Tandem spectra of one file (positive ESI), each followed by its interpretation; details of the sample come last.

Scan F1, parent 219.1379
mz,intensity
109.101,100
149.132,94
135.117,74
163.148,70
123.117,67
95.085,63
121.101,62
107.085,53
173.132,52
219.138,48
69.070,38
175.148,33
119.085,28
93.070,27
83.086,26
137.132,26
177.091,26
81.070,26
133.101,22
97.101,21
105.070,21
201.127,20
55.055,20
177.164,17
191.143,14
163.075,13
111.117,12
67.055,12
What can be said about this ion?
Composition C14H19O2+; not identified further. Retention time: 518 s.
Peaks: 55.055 = C4H7+ | 67.055 = C5H7+ | 69.070 = C5H9+ | 81.070 = C6H9+ | 83.086 = C6H11+ | 93.070 = C7H9+ | 95.085 = C7H11+ | 97.101 = C7H13+ | 105.070 = C8H9+ | 107.085 = C8H11+ | 109.101 = C8H13+ | 111.117 = C8H15+ | 119.085 = C9H11+ | 137.132 = C10H17+ loss of C4H2O2 | 149.132 = C11H17+ loss of C3H2O2 | 163.075 = C10H11O2+ loss of C4H8 | 163.148 = C12H19+ loss of C2O2 | 173.132 = C13H17+ loss of CH2O2 | 175.148 = C13H19+ loss of CO2 | 177.091 = C11H13O2+ loss of C3H6 | 191.143 = C13H19O+ loss of CO | 201.127 = C14H17O+ loss of H2O | 219.138 = C14H19O2+ (precursor)

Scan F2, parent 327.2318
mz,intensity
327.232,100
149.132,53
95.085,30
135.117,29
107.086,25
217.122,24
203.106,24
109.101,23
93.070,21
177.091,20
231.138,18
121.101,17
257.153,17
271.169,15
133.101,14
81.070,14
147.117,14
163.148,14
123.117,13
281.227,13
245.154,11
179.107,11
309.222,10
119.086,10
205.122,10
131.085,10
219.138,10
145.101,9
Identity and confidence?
Composition C22H31O2+; not identified further. Retention time: 519 s.
Peaks: 81.070 = C6H9+ | 93.070 = C7H9+ | 95.085 = C7H11+ | 107.086 = C8H11+ | 109.101 = C8H13+ | 119.086 = C9H11+ | 131.085 = C10H11+ | 145.101 = C11H13+ | 147.117 = C11H15+ | 149.132 = C11H17+ | 163.148 = C12H19+ | 177.091 = C11H13O2+ | 179.107 = C11H15O2+ | 203.106 = C13H15O2+ | 205.122 = C13H17O2+ | 217.122 = C14H17O2+ | 219.138 = C14H19O2+ | 231.138 = C15H19O2+ loss of C7H12 | 245.154 = C16H21O2+ loss of C6H10 | 257.153 = C17H21O2+ loss of C5H10 | 271.169 = C18H23O2+ loss of C4H8 | 281.227 = C21H29+ loss of CH2O2 | 309.222 = C22H29O+ loss of H2O | 327.232 = C22H31O2+ (precursor)

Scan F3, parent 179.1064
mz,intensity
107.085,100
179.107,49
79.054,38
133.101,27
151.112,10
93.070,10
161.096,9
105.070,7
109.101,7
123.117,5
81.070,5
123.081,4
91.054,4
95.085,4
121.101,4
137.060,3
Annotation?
Composition C11H15O2+; not identified further. Retention time: 519 s.
Peaks: 79.054 = C6H7+ | 81.070 = C6H9+ loss of C5H6O2 | 93.070 = C7H9+ loss of C4H6O2 | 105.070 = C8H9+ loss of C3H6O2 | 107.085 = C8H11+ loss of C3H4O2 | 109.101 = C8H13+ loss of C3H2O2 | 123.081 = C8H11O+ loss of C3H4O | 151.112 = C10H15O+ loss of CO | 161.096 = C11H13O+ loss of H2O | 179.107 = C11H15O2+ (precursor)

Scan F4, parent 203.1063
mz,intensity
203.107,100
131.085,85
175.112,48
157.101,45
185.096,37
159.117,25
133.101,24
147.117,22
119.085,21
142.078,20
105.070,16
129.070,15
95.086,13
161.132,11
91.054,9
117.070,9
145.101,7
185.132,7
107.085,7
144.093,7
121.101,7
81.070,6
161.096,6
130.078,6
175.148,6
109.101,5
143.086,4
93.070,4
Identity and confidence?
Composition C13H15O2+; not identified further. May be an in-source fragment of F2. Retention time: 520 s.
Peaks: 81.070 = C6H9+ | 91.054 = C7H7+ | 93.070 = C7H9+ | 95.086 = C7H11+ | 105.070 = C8H9+ loss of C5H6O2 | 107.085 = C8H11+ loss of C5H4O2 | 117.070 = C9H9+ loss of C4H6O2 | 119.085 = C9H11+ loss of C4H4O2 | 129.070 = C10H9+ loss of C3H6O2 | 131.085 = C10H11+ loss of C3H4O2 | 142.078 = C11H10+• | 143.086 = C11H11+ loss of C2H4O2 | 145.101 = C11H13+ loss of C2H2O2 | 147.117 = C11H15+ loss of C2O2 | 157.101 = C12H13+ loss of CH2O2 | 159.117 = C12H15+ loss of CO2 | 161.096 = C11H13O+ loss of C2H2O | 175.112 = C12H15O+ loss of CO | 185.096 = C13H13O+ loss of H2O | 203.107 = C13H15O2+ (precursor)

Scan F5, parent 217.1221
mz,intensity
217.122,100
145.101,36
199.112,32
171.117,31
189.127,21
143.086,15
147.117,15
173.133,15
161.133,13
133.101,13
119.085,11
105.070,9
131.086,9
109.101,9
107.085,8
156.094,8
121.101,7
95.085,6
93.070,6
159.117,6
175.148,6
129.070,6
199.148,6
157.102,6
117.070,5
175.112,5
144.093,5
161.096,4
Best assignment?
Composition C14H17O2+; not identified further. Possibly an in-source product of F2. Retention time: 520 s.
Peaks: 93.070 = C7H9+ | 95.085 = C7H11+ | 105.070 = C8H9+ | 107.085 = C8H11+ | 109.101 = C8H13+ | 117.070 = C9H9+ | 119.085 = C9H11+ loss of C5H6O2 | 129.070 = C10H9+ loss of C4H8O2 | 131.086 = C10H11+ loss of C4H6O2 | 143.086 = C11H11+ loss of C3H6O2 | 144.093 = C11H12+• | 145.101 = C11H13+ loss of C3H4O2 | 147.117 = C11H15+ loss of C3H2O2 | 156.094 = C12H12+• | 157.102 = C12H13+ loss of C2H4O2 | 159.117 = C12H15+ loss of C2H2O2 | 161.096 = C11H13O+ loss of C3H4O | 161.133 = C12H17+ loss of C2O2 | 171.117 = C13H15+ loss of CH2O2 | 173.133 = C13H17+ loss of CO2 | 175.112 = C12H15O+ loss of C2H2O | 189.127 = C13H17O+ loss of CO | 199.112 = C14H15O+ loss of H2O | 217.122 = C14H17O2+ (precursor)

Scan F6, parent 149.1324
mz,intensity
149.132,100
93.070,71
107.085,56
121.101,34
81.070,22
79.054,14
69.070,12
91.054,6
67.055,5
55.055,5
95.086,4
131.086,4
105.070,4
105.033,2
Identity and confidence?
Composition C11H17+; not identified further. Retention time: 523 s.
Peaks: 55.055 = C4H7+ loss of C7H10 | 67.055 = C5H7+ loss of C6H10 | 69.070 = C5H9+ loss of C6H8 | 79.054 = C6H7+ loss of C5H10 | 81.070 = C6H9+ loss of C5H8 | 91.054 = C7H7+ loss of C4H10 | 93.070 = C7H9+ loss of C4H8 | 95.086 = C7H11+ loss of C4H6 | 105.070 = C8H9+ loss of C3H8 | 107.085 = C8H11+ loss of C3H6 | 149.132 = C11H17+ (precursor)

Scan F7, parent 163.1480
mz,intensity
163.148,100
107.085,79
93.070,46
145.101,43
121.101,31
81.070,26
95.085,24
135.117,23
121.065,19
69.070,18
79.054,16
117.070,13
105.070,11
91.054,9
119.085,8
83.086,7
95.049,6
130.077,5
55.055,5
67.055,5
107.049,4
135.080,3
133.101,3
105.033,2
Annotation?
Composition C12H19+; not identified further. Retention time: 524 s.
Peaks: 55.055 = C4H7+ | 67.055 = C5H7+ loss of C7H12 | 69.070 = C5H9+ loss of C7H10 | 79.054 = C6H7+ loss of C6H12 | 81.070 = C6H9+ loss of C6H10 | 83.086 = C6H11+ loss of C6H8 | 91.054 = C7H7+ loss of C5H12 | 93.070 = C7H9+ loss of C5H10 | 95.085 = C7H11+ loss of C5H8 | 105.070 = C8H9+ loss of C4H10 | 107.085 = C8H11+ loss of C4H8 | 119.085 = C9H11+ loss of C3H8 | 163.148 = C12H19+ (precursor)

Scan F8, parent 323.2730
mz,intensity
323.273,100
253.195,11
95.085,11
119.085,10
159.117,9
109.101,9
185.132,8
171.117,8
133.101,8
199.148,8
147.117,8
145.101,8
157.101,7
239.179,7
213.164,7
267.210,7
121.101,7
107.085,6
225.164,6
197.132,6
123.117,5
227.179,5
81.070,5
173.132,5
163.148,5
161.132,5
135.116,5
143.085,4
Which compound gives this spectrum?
Composition C24H35+; not identified further. Retention time: 524 s.
Peaks: 81.070 = C6H9+ | 95.085 = C7H11+ | 107.085 = C8H11+ | 109.101 = C8H13+ | 119.085 = C9H11+ | 143.085 = C11H11+ | 145.101 = C11H13+ | 147.117 = C11H15+ | 157.101 = C12H13+ | 159.117 = C12H15+ | 161.132 = C12H17+ | 163.148 = C12H19+ | 171.117 = C13H15+ | 173.132 = C13H17+ | 185.132 = C14H17+ | 197.132 = C15H17+ | 199.148 = C15H19+ | 213.164 = C16H21+ | 225.164 = C17H21+ loss of C7H14 | 227.179 = C17H23+ loss of C7H12 | 239.179 = C18H23+ loss of C6H12 | 253.195 = C19H25+ loss of C5H10 | 267.210 = C20H27+ loss of C4H8 | 323.273 = C24H35+ (precursor)

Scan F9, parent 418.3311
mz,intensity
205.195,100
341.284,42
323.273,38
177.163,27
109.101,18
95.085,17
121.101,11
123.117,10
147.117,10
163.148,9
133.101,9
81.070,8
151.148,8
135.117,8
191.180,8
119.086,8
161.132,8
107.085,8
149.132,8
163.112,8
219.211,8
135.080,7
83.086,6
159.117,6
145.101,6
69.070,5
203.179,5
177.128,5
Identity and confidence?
Composition C26H44NO3+; not identified further. Retention time: 524 s.
Peaks: 69.070 = C5H9+ | 81.070 = C6H9+ | 83.086 = C6H11+ | 95.085 = C7H11+ | 107.085 = C8H11+ | 109.101 = C8H13+ | 119.086 = C9H11+ | 135.080 = C9H11O+ | 145.101 = C11H13+ | 147.117 = C11H15+ | 149.132 = C11H17+ | 151.148 = C11H19+ | 159.117 = C12H15+ | 161.132 = C12H17+ | 163.112 = C11H15O+ | 163.148 = C12H19+ | 177.128 = C12H17O+ | 177.163 = C13H21+ | 191.180 = C14H23+ | 203.179 = C15H23+ | 205.195 = C15H25+ | 219.211 = C16H27+ | 323.273 = C24H35+ loss of C2H9NO3 | 341.284 = C24H37O+ loss of C2H7NO2

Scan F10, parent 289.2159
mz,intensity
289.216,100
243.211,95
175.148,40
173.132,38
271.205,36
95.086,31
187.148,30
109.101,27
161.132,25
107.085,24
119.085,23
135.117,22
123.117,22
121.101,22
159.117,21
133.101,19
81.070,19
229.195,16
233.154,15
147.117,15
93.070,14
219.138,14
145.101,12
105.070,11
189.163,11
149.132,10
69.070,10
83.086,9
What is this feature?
Composition C19H29O2+; not identified further. Likely class: Prenol lipids. Retention time: 534 s.
Peaks: 69.070 = C5H9+ | 81.070 = C6H9+ | 83.086 = C6H11+ | 93.070 = C7H9+ | 95.086 = C7H11+ | 105.070 = C8H9+ | 107.085 = C8H11+ | 109.101 = C8H13+ | 119.085 = C9H11+ | 145.101 = C11H13+ | 147.117 = C11H15+ | 149.132 = C11H17+ | 159.117 = C12H15+ | 161.132 = C12H17+ | 173.132 = C13H17+ | 175.148 = C13H19+ | 187.148 = C14H19+ | 189.163 = C14H21+ | 219.138 = C14H19O2+ loss of C5H10 | 229.195 = C17H25+ loss of C2H4O2 | 233.154 = C15H21O2+ loss of C4H8 | 243.211 = C18H27+ loss of CH2O2 | 271.205 = C19H27O+ loss of H2O | 289.216 = C19H29O2+ (precursor)

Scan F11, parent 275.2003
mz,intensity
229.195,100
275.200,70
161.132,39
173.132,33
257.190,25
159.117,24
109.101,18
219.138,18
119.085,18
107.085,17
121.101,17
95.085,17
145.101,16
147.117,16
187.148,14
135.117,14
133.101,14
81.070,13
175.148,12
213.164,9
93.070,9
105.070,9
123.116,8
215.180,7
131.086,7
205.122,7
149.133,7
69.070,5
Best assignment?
Composition C18H27O2+; not identified further. Retention time: 535 s.
Peaks: 69.070 = C5H9+ | 81.070 = C6H9+ | 93.070 = C7H9+ | 95.085 = C7H11+ | 105.070 = C8H9+ | 107.085 = C8H11+ | 109.101 = C8H13+ | 119.085 = C9H11+ | 131.086 = C10H11+ | 145.101 = C11H13+ | 147.117 = C11H15+ | 149.133 = C11H17+ | 159.117 = C12H15+ | 161.132 = C12H17+ | 173.132 = C13H17+ | 175.148 = C13H19+ | 187.148 = C14H19+ loss of C4H8O2 | 205.122 = C13H17O2+ loss of C5H10 | 213.164 = C16H21+ loss of C2H6O2 | 215.180 = C16H23+ loss of C2H4O2 | 219.138 = C14H19O2+ loss of C4H8 | 229.195 = C17H25+ loss of CH2O2 | 257.190 = C18H25O+ loss of H2O | 275.200 = C18H27O2+ (precursor)

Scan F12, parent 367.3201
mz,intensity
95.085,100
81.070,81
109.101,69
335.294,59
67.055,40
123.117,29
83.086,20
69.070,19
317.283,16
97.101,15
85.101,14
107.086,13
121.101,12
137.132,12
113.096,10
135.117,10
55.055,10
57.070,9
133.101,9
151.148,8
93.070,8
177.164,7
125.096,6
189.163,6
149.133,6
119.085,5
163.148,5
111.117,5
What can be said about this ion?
Composition C23H43O3+; not identified further. Retention time: 536 s.
Peaks: 55.055 = C4H7+ | 57.070 = C4H9+ | 67.055 = C5H7+ | 69.070 = C5H9+ | 81.070 = C6H9+ | 83.086 = C6H11+ | 85.101 = C6H13+ | 93.070 = C7H9+ | 95.085 = C7H11+ | 97.101 = C7H13+ | 107.086 = C8H11+ | 109.101 = C8H13+ | 111.117 = C8H15+ | 113.096 = C7H13O+ | 119.085 = C9H11+ | 125.096 = C8H13O+ | 137.132 = C10H17+ | 149.133 = C11H17+ | 151.148 = C11H19+ | 163.148 = C12H19+ | 177.164 = C13H21+ | 189.163 = C14H21+ | 317.283 = C22H37O+ loss of CH6O2 | 335.294 = C22H39O2+ loss of CH4O

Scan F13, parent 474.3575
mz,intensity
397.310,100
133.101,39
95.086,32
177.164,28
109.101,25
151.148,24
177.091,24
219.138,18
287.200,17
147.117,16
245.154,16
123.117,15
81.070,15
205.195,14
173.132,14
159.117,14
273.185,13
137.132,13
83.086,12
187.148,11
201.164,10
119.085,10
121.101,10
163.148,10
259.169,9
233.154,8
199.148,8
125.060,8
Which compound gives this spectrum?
Composition C29H48NO4+; not identified further. Likely class: Prenol lipids. Retention time: 537 s.
Peaks: 81.070 = C6H9+ | 83.086 = C6H11+ | 95.086 = C7H11+ | 109.101 = C8H13+ | 119.085 = C9H11+ | 125.060 = C7H9O2+ | 137.132 = C10H17+ | 147.117 = C11H15+ | 151.148 = C11H19+ | 159.117 = C12H15+ | 163.148 = C12H19+ | 173.132 = C13H17+ | 177.091 = C11H13O2+ | 177.164 = C13H21+ | 187.148 = C14H19+ | 199.148 = C15H19+ | 201.164 = C15H21+ | 205.195 = C15H25+ | 219.138 = C14H19O2+ | 233.154 = C15H21O2+ | 245.154 = C16H21O2+ | 259.169 = C17H23O2+ | 273.185 = C18H25O2+ | 287.200 = C19H27O2+ | 397.310 = C27H41O2+ loss of C2H7NO2

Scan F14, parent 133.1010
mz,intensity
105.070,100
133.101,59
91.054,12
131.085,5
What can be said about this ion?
Composition C10H13+; not identified further. Retention time: 537 s.
Peaks: 91.054 = C7H7+ loss of C3H6 | 105.070 = C8H9+ loss of C2H4

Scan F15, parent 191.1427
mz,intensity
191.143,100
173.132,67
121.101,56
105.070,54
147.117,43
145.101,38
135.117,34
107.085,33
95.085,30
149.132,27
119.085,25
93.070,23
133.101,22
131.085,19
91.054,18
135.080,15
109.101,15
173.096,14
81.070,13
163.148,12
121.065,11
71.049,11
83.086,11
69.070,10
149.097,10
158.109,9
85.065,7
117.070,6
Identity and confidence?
Composition C13H19O+; not identified further. Retention time: 540 s.
Peaks: 69.070 = C5H9+ | 71.049 = C4H7O+ | 81.070 = C6H9+ | 83.086 = C6H11+ | 85.065 = C5H9O+ | 91.054 = C7H7+ | 93.070 = C7H9+ loss of C6H10O | 95.085 = C7H11+ loss of C6H8O | 105.070 = C8H9+ loss of C5H10O | 107.085 = C8H11+ loss of C5H8O | 109.101 = C8H13+ loss of C5H6O | 117.070 = C9H9+ loss of C4H10O | 119.085 = C9H11+ loss of C4H8O | 121.065 = C8H9O+ loss of C5H10 | 131.085 = C10H11+ loss of C3H8O | 135.080 = C9H11O+ loss of C4H8 | 145.101 = C11H13+ loss of C2H6O | 147.117 = C11H15+ loss of C2H4O | 149.097 = C10H13O+ loss of C3H6 | 149.132 = C11H17+ loss of C2H2O | 158.109 = C12H14+• | 163.148 = C12H19+ loss of CO | 173.132 = C13H17+ loss of H2O | 191.143 = C13H19O+ (precursor)

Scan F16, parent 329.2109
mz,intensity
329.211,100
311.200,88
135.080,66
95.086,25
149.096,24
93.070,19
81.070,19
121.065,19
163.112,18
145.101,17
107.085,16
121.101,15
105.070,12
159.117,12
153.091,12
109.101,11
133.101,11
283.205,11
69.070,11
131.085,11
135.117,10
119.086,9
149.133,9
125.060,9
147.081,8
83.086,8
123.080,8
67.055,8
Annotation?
Composition C21H29O3+; not identified further. Retention time: 543 s.
Peaks: 67.055 = C5H7+ | 69.070 = C5H9+ | 81.070 = C6H9+ | 83.086 = C6H11+ | 93.070 = C7H9+ | 95.086 = C7H11+ | 105.070 = C8H9+ | 107.085 = C8H11+ | 109.101 = C8H13+ | 119.086 = C9H11+ | 121.065 = C8H9O+ | 123.080 = C8H11O+ | 125.060 = C7H9O2+ | 131.085 = C10H11+ | 135.080 = C9H11O+ | 145.101 = C11H13+ | 147.081 = C10H11O+ | 149.096 = C10H13O+ | 149.133 = C11H17+ | 153.091 = C9H13O2+ | 159.117 = C12H15+ | 163.112 = C11H15O+ | 283.205 = C20H27O+ loss of CH2O2 | 311.200 = C21H27O2+ loss of H2O | 329.211 = C21H29O3+ (precursor)

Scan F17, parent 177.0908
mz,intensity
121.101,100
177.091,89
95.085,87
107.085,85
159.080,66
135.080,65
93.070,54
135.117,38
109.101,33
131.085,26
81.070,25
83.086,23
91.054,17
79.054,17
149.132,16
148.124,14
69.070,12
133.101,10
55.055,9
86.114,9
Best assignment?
Composition C11H13O2+; not identified further. Retention time: 546 s.
Peaks: 55.055 = C4H7+ | 69.070 = C5H9+ | 79.054 = C6H7+ loss of C5H6O2 | 81.070 = C6H9+ loss of C5H4O2 | 91.054 = C7H7+ loss of C4H6O2 | 93.070 = C7H9+ loss of C4H4O2 | 95.085 = C7H11+ loss of C4H2O2 | 107.085 = C8H11+ loss of C3H2O2 | 131.085 = C10H11+ loss of CH2O2 | 135.080 = C9H11O+ loss of C2H2O | 159.080 = C11H11O+ loss of H2O | 177.091 = C11H13O2+ (precursor)

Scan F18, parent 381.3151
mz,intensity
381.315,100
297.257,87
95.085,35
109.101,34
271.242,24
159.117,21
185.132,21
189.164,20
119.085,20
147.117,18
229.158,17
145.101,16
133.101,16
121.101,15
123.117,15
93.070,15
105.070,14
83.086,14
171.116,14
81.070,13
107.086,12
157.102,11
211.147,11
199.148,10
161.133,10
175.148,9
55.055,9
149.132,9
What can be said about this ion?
Composition C27H41O+; not identified further. Retention time: 555 s.
Peaks: 55.055 = C4H7+ | 81.070 = C6H9+ | 83.086 = C6H11+ | 93.070 = C7H9+ | 95.085 = C7H11+ | 105.070 = C8H9+ | 107.086 = C8H11+ | 109.101 = C8H13+ | 119.085 = C9H11+ | 145.101 = C11H13+ | 147.117 = C11H15+ | 149.132 = C11H17+ | 157.102 = C12H13+ | 159.117 = C12H15+ | 161.133 = C12H17+ | 171.116 = C13H15+ | 175.148 = C13H19+ | 185.132 = C14H17+ | 189.164 = C14H21+ | 199.148 = C15H19+ | 229.158 = C16H21O+ | 271.242 = C20H31+ | 297.257 = C22H33+ loss of C5H8O | 381.315 = C27H41O+ (precursor)

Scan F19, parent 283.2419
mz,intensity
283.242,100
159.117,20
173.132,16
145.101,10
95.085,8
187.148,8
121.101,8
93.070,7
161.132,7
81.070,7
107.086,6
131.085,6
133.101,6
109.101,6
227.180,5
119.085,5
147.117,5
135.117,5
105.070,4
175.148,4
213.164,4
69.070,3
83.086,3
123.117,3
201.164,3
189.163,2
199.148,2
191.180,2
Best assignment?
Composition C21H31+; not identified further. Retention time: 569 s.
Peaks: 69.070 = C5H9+ | 81.070 = C6H9+ | 83.086 = C6H11+ | 93.070 = C7H9+ | 95.085 = C7H11+ | 105.070 = C8H9+ | 107.086 = C8H11+ | 109.101 = C8H13+ | 119.085 = C9H11+ | 131.085 = C10H11+ | 145.101 = C11H13+ | 147.117 = C11H15+ | 159.117 = C12H15+ | 161.132 = C12H17+ | 173.132 = C13H17+ | 175.148 = C13H19+ | 187.148 = C14H19+ loss of C7H12 | 189.163 = C14H21+ loss of C7H10 | 191.180 = C14H23+ loss of C7H8 | 199.148 = C15H19+ loss of C6H12 | 201.164 = C15H21+ loss of C6H10 | 213.164 = C16H21+ loss of C5H10 | 227.180 = C17H23+ loss of C4H8 | 283.242 = C21H31+ (precursor)
Chance of each structure for C21H34O2 [M+H-2H2O]+: C=CC1CCC2C3C(O)CC4CC(O)CCC4(C)C3CCC12C: 16% | C=CC1CCC2C3CCC4CC(O)CCC4(C)C3CC(O)C12C: 9% | not listed: 75%

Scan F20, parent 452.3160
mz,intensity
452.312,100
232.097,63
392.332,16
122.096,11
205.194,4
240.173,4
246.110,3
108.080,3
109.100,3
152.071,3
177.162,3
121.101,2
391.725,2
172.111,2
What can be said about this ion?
Not annotated. Retention time: 575 s.

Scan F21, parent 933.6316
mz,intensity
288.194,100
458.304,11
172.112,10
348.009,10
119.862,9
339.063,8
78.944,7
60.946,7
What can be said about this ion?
Unknown. Retention time: 595 s.

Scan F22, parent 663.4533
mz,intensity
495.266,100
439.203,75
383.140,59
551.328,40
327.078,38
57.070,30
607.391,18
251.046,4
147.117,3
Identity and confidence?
No confident match or formula. Retention time: 636 s.

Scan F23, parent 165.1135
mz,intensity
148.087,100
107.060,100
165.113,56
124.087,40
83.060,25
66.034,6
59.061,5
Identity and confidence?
Composition C8H13N4+; not identified further. Retention time: 710 s.
Peaks: 59.061 = C2H7N2+ | 66.034 = C4H4N+ loss of C4H9N3 | 83.060 = C4H7N2+ loss of C4H6N2 | 107.060 = C6H7N2+ loss of C2H6N2 | 124.087 = C6H10N3+ loss of C2H3N | 148.087 = C8H10N3+ loss of NH3 | 165.113 = C8H13N4+ (precursor)

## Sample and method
Source given for the study: environmental samples
MS platform: Q Exactive
This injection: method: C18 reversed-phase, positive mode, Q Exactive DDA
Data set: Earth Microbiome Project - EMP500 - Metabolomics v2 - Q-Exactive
